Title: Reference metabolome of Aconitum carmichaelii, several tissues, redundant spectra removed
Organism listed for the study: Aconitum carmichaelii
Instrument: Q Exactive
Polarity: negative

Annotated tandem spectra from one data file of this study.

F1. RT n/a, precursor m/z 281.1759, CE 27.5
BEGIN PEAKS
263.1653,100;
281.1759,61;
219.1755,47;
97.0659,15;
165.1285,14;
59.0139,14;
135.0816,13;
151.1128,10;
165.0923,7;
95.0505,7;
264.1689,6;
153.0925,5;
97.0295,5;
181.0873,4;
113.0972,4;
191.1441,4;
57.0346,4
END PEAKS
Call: Ion formula C16H25O4-; adduct and structure open. Confidence 1.00.
Peaks: 57.0346 C3H5O-; 59.0139 C2H3O2-; 95.0505 C6H7O-; 97.0295 C5H5O2-; 97.0659 C6H9O-; 113.0972 C7H13O-; 135.0816 C9H11O-; 151.1128 C10H15O-; 153.0925 C9H13O2-; 165.0923 C10H13O2-; 165.1285 C11H17O-; 181.0873 C10H13O3-; 191.1441 C13H19O-; 219.1755 C15H23O-; 263.1653 C16H23O3-; 281.1759 C16H25O4- (precursor)

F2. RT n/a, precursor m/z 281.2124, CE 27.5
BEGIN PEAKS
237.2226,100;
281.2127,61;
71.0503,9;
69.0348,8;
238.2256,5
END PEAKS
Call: Ion C17H29O3-, likely [M-H]- of C17H30O3; structure open. Confidence 0.98.
Possible structures for C17H30O3 [M-H]- (probability): 2-hydroxy-3-tridecyl-2H-furan-5-one, CCCCCCCCCCCCCC1=CC(=O)OC1O 0.12; CCCCCCCCCCCCC1=CC(C)(O)OC1=O (in silico) 0.04; other 0.84
Peaks: 69.0348 C4H5O-; 71.0503 C4H7O-; 237.2226 C16H29O-; 281.2127 C17H29O3- (precursor)

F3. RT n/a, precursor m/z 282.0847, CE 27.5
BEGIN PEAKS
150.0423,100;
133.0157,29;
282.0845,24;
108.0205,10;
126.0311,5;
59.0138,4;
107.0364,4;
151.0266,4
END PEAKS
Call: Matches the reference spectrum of Guanosine. Formula C10H13N5O5, ion [M-H]-, structure N=c1nc(O)c2ncn(C3OC(CO)C(O)C3O)c2[nH]1. Belongs to Nucleosides, nucleotides, and analogues > Purine nucleosides.
Peaks: 107.0364 C4H3N4-; 108.0205 C4H2N3O-; 126.0311 C4H4N3O2-; 150.0423 C5H4N5O- (piece *n1cnc2c(O)nc(=N)[nH]c21); 282.0845 C10H12N5O5- (precursor)

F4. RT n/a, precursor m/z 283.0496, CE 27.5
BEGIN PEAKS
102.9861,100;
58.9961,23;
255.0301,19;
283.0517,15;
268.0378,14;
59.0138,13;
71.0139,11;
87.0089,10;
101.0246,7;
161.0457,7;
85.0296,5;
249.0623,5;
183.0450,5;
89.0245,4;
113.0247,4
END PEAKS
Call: Ion C9H15O8S-, likely [M-H]- of C9H16O8S; structure open. Confidence 0.97.
Possible structures for C9H16O8S [M-H]- (probability): O=C(O)C(CS)OC1OC(CO)C(O)C(O)C1O (in silico) 0.19; O=C(O)C1(S)CC(O)C(O)C(C(O)C(O)CO)O1 0.04; other 0.77
Peaks: 58.9961 C2H3S-; 59.0138 C2H3O2-; 71.0139 C3H3O2-; 85.0296 C4H5O2-; 87.0089 C3H3O3-; 89.0245 C3H5O3-; 101.0246 C4H5O3-; 102.9861 C3H3O2S-; 113.0247 C5H5O3-; 161.0457 C6H9O5-; 249.0623 C9H13O8-; 283.0517 C9H15O8S- (precursor)

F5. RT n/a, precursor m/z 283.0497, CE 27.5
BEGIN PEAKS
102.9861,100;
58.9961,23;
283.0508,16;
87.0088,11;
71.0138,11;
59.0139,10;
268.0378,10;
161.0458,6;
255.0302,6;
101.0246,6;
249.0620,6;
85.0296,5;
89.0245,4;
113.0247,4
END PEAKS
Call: Ion C9H15O8S-, likely [M-H]- of C9H16O8S; structure open. Confidence 0.99.
Possible structures for C9H16O8S [M-H]- (probability): O=C(O)C(CS)OC1OC(CO)C(O)C(O)C1O (in silico) 0.19; O=C(O)C1(S)CC(O)C(O)C(C(O)C(O)CO)O1 0.04; other 0.77
Peaks: 58.9961 C2H3S-; 59.0139 C2H3O2-; 71.0138 C3H3O2-; 85.0296 C4H5O2-; 87.0088 C3H3O3-; 89.0245 C3H5O3-; 101.0246 C4H5O3-; 102.9861 C3H3O2S-; 113.0247 C5H5O3-; 161.0458 C6H9O5-; 249.0620 C9H13O8-; 283.0508 C9H15O8S- (precursor)

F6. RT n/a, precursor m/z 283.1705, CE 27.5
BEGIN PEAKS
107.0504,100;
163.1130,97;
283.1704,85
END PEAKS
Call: Ion C19H23O2-, likely [M-H]- of C19H24O2; structure open. Confidence 0.99.
Possible structures for C19H24O2 [M-H]- (probability): Cc1ccc(O)c(Cc2cc(C)cc(C(C)(C)C)c2O)c1 0.47; other 0.53
Peaks: 107.0504 C7H7O-; 163.1130 C11H15O-; 283.1704 C19H23O2- (precursor)

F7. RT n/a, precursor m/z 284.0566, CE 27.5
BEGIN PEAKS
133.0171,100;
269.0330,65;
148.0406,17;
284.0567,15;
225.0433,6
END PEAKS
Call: Ion formula probably C15H10NO5-. Confidence 0.51.
Peaks: 148.0406 C8H6NO2-; 284.0567 C15H10NO5- (precursor)

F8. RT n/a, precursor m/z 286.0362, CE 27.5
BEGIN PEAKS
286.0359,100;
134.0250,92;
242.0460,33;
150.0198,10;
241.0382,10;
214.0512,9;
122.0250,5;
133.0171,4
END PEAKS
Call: Ion C14H8NO6-, likely [M-H]- of C14H9NO6; structure open. Confidence 1.00.
Peaks: 122.0250 C6H4NO2-; 134.0250 C7H4NO2-; 150.0198 C7H4NO3-; 214.0512 C12H8NO3-; 241.0382 C13H7NO4-•; 242.0460 C13H8NO4-; 286.0359 C14H8NO6- (precursor)

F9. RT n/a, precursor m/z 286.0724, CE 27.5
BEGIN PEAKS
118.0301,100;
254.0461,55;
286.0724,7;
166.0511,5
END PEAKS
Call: Ion C15H12NO5-, likely [M-H]- of C15H13NO5; structure open. Class: Benzene and substituted derivatives. Confidence 1.00.
Possible structures for C15H13NO5 [M-H]- (probability): COC(=O)c1ccc(O)cc1NC(=O)c1ccccc1O 0.17; COC(=O)c1cccc(O)c1NC(=O)c1ccccc1O (in silico) 0.08; COC(=O)c1cc(O)ccc1NC(=O)c1ccccc1O (in silico) 0.06; other 0.69
Peaks: 118.0301 C7H4NO-; 166.0511 C8H8NO3-; 254.0461 C14H8NO4-; 286.0724 C15H12NO5- (precursor)

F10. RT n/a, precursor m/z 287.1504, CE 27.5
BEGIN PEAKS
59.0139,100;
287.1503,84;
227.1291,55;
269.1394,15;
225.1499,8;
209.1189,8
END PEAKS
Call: Ion formula C14H23O6-; adduct and structure open. Confidence 1.00.
Peaks: 59.0139 C2H3O2-; 209.1189 C12H17O3-; 225.1499 C13H21O3-; 227.1291 C12H19O4-; 269.1394 C14H21O5-; 287.1503 C14H23O6- (precursor)

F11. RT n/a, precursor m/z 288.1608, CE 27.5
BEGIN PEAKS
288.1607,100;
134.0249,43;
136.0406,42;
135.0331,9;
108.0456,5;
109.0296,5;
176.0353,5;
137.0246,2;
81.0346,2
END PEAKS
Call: Ion C17H22NO3-, likely [M-H]- of C17H23NO3; structure open. Confidence 0.97.
Peaks: 81.0346 C5H5O-; 108.0456 C6H6NO-; 109.0296 C6H5O2-; 134.0249 C7H4NO2-; 135.0331 C7H5NO2-•; 136.0406 C7H6NO2-; 137.0246 C7H5O3-; 176.0353 C9H6NO3-; 288.1607 C17H22NO3- (precursor)

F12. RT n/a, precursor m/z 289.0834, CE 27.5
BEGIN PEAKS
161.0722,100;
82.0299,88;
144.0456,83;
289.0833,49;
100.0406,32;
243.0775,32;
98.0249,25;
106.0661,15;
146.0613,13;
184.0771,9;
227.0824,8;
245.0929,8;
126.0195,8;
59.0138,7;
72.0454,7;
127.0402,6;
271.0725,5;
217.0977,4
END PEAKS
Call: Ion formula C14H13N2O5-; adduct and structure open. Class: Carboxylic acids and derivatives. Confidence 0.96.
Peaks: 59.0138 C2H3O2-; 72.0454 C3H6NO-; 82.0299 C4H4NO-; 98.0249 C4H4NO2-; 100.0406 C4H6NO2-; 106.0661 C7H8N-; 126.0195 C5H4NO3-; 127.0402 C6H7O3-; 144.0456 C9H6NO-; 146.0613 C9H8NO-; 161.0722 C9H9N2O-; 184.0771 C12H10NO-; 217.0977 C12H13N2O2-; 227.0824 C13H11N2O2-; 243.0775 C13H11N2O3-; 245.0929 C13H13N2O3-; 271.0725 C14H11N2O4-; 289.0833 C14H13N2O5- (precursor)

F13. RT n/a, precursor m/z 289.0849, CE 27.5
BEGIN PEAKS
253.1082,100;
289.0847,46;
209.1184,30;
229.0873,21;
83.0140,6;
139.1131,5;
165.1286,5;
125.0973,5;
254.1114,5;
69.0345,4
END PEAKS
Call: Ion formula C13H18ClO5-; adduct and structure open. Confidence 0.94.
Peaks: 69.0345 C4H5O-; 83.0140 C4H3O2-; 125.0973 C8H13O-; 139.1131 C9H15O-; 165.1286 C11H17O-; 209.1184 C12H17O3-; 253.1082 C13H17O5-; 289.0847 C13H18ClO5- (precursor)

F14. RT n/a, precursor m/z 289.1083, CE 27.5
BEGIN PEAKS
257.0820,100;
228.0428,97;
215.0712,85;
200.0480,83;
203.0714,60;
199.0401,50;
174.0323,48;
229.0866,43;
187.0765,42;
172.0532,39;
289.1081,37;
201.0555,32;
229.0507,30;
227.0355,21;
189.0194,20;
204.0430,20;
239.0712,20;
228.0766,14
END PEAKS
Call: Ion formula C16H17O5-; adduct and structure open. Confidence 1.00.
Peaks: 172.0532 C11H8O2-•; 174.0323 C10H6O3-•; 187.0765 C12H11O2-; 199.0401 C12H7O3-; 200.0480 C12H8O3-•; 201.0555 C12H9O3-; 203.0714 C12H11O3-; 204.0430 C11H8O4-•; 215.0712 C13H11O3-; 227.0355 C13H7O4-; 228.0428 C13H8O4-•; 229.0507 C13H9O4-; 229.0866 C14H13O3-; 239.0712 C15H11O3-; 257.0820 C15H13O4-; 289.1081 C16H17O5- (precursor)

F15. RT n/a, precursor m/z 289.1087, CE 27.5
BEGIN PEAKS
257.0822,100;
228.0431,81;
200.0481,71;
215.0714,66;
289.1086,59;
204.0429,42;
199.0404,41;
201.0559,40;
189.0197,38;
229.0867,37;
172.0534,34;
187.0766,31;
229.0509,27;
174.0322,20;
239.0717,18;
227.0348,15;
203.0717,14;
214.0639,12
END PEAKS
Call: Ion formula C16H17O5-; adduct and structure open. Confidence 1.00.
Peaks: 172.0534 C11H8O2-•; 174.0322 C10H6O3-•; 187.0766 C12H11O2-; 199.0404 C12H7O3-; 200.0481 C12H8O3-•; 201.0559 C12H9O3-; 203.0717 C12H11O3-; 204.0429 C11H8O4-•; 214.0639 C13H10O3-•; 215.0714 C13H11O3-; 227.0348 C13H7O4-; 228.0431 C13H8O4-•; 229.0509 C13H9O4-; 229.0867 C14H13O3-; 239.0717 C15H11O3-; 257.0822 C15H13O4-; 289.1086 C16H17O5- (precursor)

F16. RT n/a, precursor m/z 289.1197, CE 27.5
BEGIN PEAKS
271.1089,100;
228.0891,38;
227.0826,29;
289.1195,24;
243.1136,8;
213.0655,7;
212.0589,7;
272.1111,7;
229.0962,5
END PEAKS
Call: Ion formula C15H17N2O4-; adduct and structure open. Confidence 0.95.
Peaks: 227.0826 C13H11N2O2-; 243.1136 C14H15N2O2-; 271.1089 C15H15N2O3-; 289.1195 C15H17N2O4- (precursor)

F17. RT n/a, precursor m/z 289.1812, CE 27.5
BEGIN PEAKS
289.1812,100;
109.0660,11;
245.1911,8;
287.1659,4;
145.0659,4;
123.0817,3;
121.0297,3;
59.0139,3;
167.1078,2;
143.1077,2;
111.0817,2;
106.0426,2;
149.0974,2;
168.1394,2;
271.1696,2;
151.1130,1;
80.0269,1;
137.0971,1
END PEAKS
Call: Ion formula C18H25O3-; adduct and structure open. Confidence 1.00.
Peaks: 59.0139 C2H3O2-; 80.0269 C5H4O-•; 106.0426 C7H6O-•; 109.0660 C7H9O-; 111.0817 C7H11O-; 121.0297 C7H5O2-; 123.0817 C8H11O-; 137.0971 C9H13O-; 143.1077 C8H15O2-; 145.0659 C10H9O-; 149.0974 C10H13O-; 151.1130 C10H15O-; 167.1078 C10H15O2-; 245.1911 C17H25O-; 271.1696 C18H23O2-; 289.1812 C18H25O3- (precursor)

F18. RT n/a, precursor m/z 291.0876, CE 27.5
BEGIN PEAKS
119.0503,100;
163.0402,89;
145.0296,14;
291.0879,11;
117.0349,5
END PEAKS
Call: Ion C15H15O6-, likely [M-H]- of C15H16O6; structure open. Confidence 0.76.
Possible structures for C15H16O6 [M-H]- (probability): O=C(C=Cc1ccc(O)cc1)OC1C(O)C=CC(O)C1O (in silico) 0.06; O=C(C=Cc1ccc(O)cc1)OC1C=CC(O)C(O)C1O (in silico) 0.04; other 0.90
Peaks: 117.0349 C8H5O-; 119.0503 C8H7O-; 145.0296 C9H5O2-; 163.0402 C9H7O3-; 291.0879 C15H15O6- (precursor)

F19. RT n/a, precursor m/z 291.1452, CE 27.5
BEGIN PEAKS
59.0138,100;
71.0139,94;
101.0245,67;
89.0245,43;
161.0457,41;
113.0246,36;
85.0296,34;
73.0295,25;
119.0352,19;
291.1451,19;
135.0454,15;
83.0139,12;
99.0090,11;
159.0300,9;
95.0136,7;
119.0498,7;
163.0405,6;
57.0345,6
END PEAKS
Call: Ion formula C13H23O7-; adduct and structure open. Confidence 1.00.
Peaks: 57.0345 C3H5O-; 59.0138 C2H3O2-; 71.0139 C3H3O2-; 73.0295 C3H5O2-; 83.0139 C4H3O2-; 85.0296 C4H5O2-; 89.0245 C3H5O3-; 95.0136 C5H3O2-; 99.0090 C4H3O3-; 101.0245 C4H5O3-; 113.0246 C5H5O3-; 119.0352 C4H7O4-; 119.0498 C8H7O-; 135.0454 C8H7O2-; 159.0300 C6H7O5-; 161.0457 C6H9O5-; 291.1451 C13H23O7- (precursor)

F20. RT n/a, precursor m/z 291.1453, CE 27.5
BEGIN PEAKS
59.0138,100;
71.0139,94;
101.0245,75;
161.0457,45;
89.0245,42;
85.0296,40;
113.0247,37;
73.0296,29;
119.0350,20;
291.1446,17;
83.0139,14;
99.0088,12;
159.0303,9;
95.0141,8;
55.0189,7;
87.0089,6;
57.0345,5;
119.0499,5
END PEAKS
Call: Ion C13H23O7-, likely [M-H]- of C13H24O7; structure open. Confidence 0.99.
Peaks: 55.0189 C3H3O-; 57.0345 C3H5O-; 59.0138 C2H3O2-; 71.0139 C3H3O2-; 73.0296 C3H5O2-; 83.0139 C4H3O2-; 85.0296 C4H5O2-; 87.0089 C3H3O3-; 89.0245 C3H5O3-; 95.0141 C5H3O2-; 99.0088 C4H3O3-; 101.0245 C4H5O3-; 113.0247 C5H5O3-; 119.0350 C4H7O4-; 119.0499 C8H7O-; 159.0303 C6H7O5-; 161.0457 C6H9O5-; 291.1446 C13H23O7- (precursor)

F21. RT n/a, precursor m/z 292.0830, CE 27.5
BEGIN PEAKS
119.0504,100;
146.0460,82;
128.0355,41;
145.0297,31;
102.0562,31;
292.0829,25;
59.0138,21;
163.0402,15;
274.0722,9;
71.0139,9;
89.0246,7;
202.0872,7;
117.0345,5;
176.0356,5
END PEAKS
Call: Ion formula C14H14NO6-; adduct and structure open. Class: Carboxylic acids and derivatives. Confidence 1.00.
Peaks: 59.0138 C2H3O2-; 71.0139 C3H3O2-; 89.0246 C3H5O3-; 102.0562 C4H8NO2-; 117.0345 C8H5O-; 119.0504 C8H7O-; 128.0355 C5H6NO3-; 145.0297 C9H5O2-; 146.0460 C5H8NO4-; 163.0402 C9H7O3-; 176.0356 C9H6NO3-; 202.0872 C12H12NO2-; 274.0722 C14H12NO5-; 292.0829 C14H14NO6- (precursor)

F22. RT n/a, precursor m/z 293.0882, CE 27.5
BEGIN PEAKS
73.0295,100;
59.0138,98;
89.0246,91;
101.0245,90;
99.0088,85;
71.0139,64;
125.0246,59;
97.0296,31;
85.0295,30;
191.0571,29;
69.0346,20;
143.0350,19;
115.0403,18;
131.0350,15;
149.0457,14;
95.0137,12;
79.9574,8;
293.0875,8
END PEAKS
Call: Ion formula C11H17O9-; adduct and structure open. Class: Organooxygen compounds. Confidence 0.94.
Peaks: 59.0138 C2H3O2-; 69.0346 C4H5O-; 71.0139 C3H3O2-; 73.0295 C3H5O2-; 85.0295 C4H5O2-; 89.0246 C3H5O3-; 95.0137 C5H3O2-; 97.0296 C5H5O2-; 99.0088 C4H3O3-; 101.0245 C4H5O3-; 115.0403 C5H7O3-; 125.0246 C6H5O3-; 131.0350 C5H7O4-; 143.0350 C6H7O4-; 149.0457 C5H9O5-; 191.0571 C7H11O6-; 293.0875 C11H17O9- (precursor)

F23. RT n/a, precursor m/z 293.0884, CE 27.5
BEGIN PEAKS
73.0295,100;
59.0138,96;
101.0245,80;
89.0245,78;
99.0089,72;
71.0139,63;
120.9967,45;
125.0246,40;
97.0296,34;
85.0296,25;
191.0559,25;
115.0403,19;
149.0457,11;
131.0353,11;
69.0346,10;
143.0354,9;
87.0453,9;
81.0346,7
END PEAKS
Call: Ion formula C11H17O9-; adduct and structure open. Class: Organooxygen compounds. Confidence 0.94.
Peaks: 59.0138 C2H3O2-; 69.0346 C4H5O-; 71.0139 C3H3O2-; 73.0295 C3H5O2-; 81.0346 C5H5O-; 85.0296 C4H5O2-; 87.0453 C4H7O2-; 89.0245 C3H5O3-; 97.0296 C5H5O2-; 99.0089 C4H3O3-; 101.0245 C4H5O3-; 115.0403 C5H7O3-; 125.0246 C6H5O3-; 131.0353 C5H7O4-; 143.0354 C6H7O4-; 149.0457 C5H9O5-; 191.0559 C7H11O6-

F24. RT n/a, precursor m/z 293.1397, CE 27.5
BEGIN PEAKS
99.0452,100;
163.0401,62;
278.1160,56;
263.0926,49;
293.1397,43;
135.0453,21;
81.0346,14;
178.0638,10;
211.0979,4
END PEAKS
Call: Ion C16H21O5-, likely [M-H]- of C16H22O5; structure open. Class: Phenols. Confidence 1.00.
Possible structures for C16H22O5 [M-H]- (probability): CC=C(C)C(=O)OCCCc1cc(OC)c(O)c(OC)c1 (in silico) 0.05; CC=C(C)C(=O)OCCCc1cc(O)c(OC)c(OC)c1 (in silico) 0.03; COc1cc(CCCOC(=O)C=C(C)C)cc(OC)c1O (in silico) 0.03; other 0.89
Peaks: 81.0346 C5H5O-; 99.0452 C5H7O2-; 135.0453 C8H7O2-; 163.0401 C9H7O3-; 178.0638 C10H10O3-•; 211.0979 C11H15O4-; 263.0926 C14H15O5-; 278.1160 C15H18O5-•; 293.1397 C16H21O5- (precursor)

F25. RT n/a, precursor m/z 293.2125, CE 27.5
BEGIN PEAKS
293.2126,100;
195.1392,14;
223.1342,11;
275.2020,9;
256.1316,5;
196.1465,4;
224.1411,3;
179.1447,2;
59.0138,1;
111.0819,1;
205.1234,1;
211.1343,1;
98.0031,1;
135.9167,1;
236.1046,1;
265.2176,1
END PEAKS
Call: C18H30O3, seen as [M-H]-: FA 18:3;O. The places of the oxygens and of any double bond are not determined.
Peaks: 59.0138 C2H3O2-; 179.1447 C12H19O-; 195.1392 C12H19O2-; 223.1342 C13H19O3-; 275.2020 C18H27O2-; 293.2126 C18H29O3- (precursor)

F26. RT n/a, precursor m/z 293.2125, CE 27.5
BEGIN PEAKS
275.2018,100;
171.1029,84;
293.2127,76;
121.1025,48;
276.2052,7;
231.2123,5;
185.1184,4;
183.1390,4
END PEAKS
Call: [M-H]- of FA 18:3;O, C18H30O3; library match, given at the level the spectrum supports. Compound class: fatty acid.
Peaks: 121.1025 C9H13-; 171.1029 C9H15O3-; 185.1184 C10H17O3-; 231.2123 C17H27-; 275.2018 C18H27O2-; 293.2127 C18H29O3- (precursor)

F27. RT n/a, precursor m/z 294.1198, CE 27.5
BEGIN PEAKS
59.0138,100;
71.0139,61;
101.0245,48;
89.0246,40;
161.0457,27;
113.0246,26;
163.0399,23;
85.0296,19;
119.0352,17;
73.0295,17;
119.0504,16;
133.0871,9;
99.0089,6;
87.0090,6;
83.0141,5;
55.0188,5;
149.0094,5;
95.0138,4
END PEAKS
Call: Ion formula C11H20NO8-; adduct and structure open. Confidence 0.96.
Peaks: 55.0188 C3H3O-; 59.0138 C2H3O2-; 71.0139 C3H3O2-; 73.0295 C3H5O2-; 83.0141 C4H3O2-; 85.0296 C4H5O2-; 87.0090 C3H3O3-; 89.0246 C3H5O3-; 95.0138 C5H3O2-; 99.0089 C4H3O3-; 101.0245 C4H5O3-; 113.0246 C5H5O3-; 119.0352 C4H7O4-; 119.0504 C8H7O-; 133.0871 C6H13O3-; 149.0094 C4H5O6-; 161.0457 C6H9O5-; 163.0399 C9H7O3-

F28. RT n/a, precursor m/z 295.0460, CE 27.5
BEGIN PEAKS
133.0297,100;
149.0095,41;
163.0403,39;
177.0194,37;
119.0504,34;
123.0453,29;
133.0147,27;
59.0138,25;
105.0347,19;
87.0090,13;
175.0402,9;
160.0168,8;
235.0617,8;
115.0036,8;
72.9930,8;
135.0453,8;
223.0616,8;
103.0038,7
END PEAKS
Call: Ion C13H11O8-, likely [M-H]- of C13H12O8; structure open. Confidence 0.96.
Possible structures for C13H12O8 [M-H]- (probability): Coutaric acid, O=C(C=Cc1ccc(O)cc1)OC(C(=O)O)C(O)C(=O)O 0.15; O=C(O)CC(O)C(=O)OC(=O)C=Cc1ccc(O)c(O)c1 0.04; other 0.81
Peaks: 59.0138 C2H3O2-; 72.9930 C2HO3-; 87.0090 C3H3O3-; 103.0038 C3H3O4-; 105.0347 C7H5O-; 115.0036 C4H3O4-; 119.0504 C8H7O-; 123.0453 C7H7O2-; 133.0147 C4H5O5-; 133.0297 C8H5O2-; 135.0453 C8H7O2-; 149.0095 C4H5O6-; 163.0403 C9H7O3-; 175.0402 C10H7O3-; 177.0194 C9H5O4-; 223.0616 C11H11O5-

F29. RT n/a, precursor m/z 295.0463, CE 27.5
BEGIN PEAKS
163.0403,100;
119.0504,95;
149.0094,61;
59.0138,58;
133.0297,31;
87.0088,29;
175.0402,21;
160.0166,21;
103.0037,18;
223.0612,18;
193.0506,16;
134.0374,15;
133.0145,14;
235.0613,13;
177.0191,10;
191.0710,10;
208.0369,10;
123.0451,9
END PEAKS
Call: Ion C13H11O8-, likely [M-H]- of C13H12O8; structure open. Confidence 0.99.
Possible structures for C13H12O8 [M-H]- (probability): Coutaric acid, O=C(C=Cc1ccc(O)cc1)OC(C(=O)O)C(O)C(=O)O 0.42; O=C(C=Cc1ccc(O)cc1)OC(=O)C(O)C(O)C(=O)O 0.07; other 0.51
Peaks: 59.0138 C2H3O2-; 87.0088 C3H3O3-; 103.0037 C3H3O4-; 119.0504 C8H7O-; 123.0451 C7H7O2-; 133.0145 C4H5O5-; 133.0297 C8H5O2-; 134.0374 C8H6O2-•; 149.0094 C4H5O6-; 163.0403 C9H7O3-; 175.0402 C10H7O3-; 177.0191 C9H5O4-; 193.0506 C10H9O4-; 223.0612 C11H11O5-
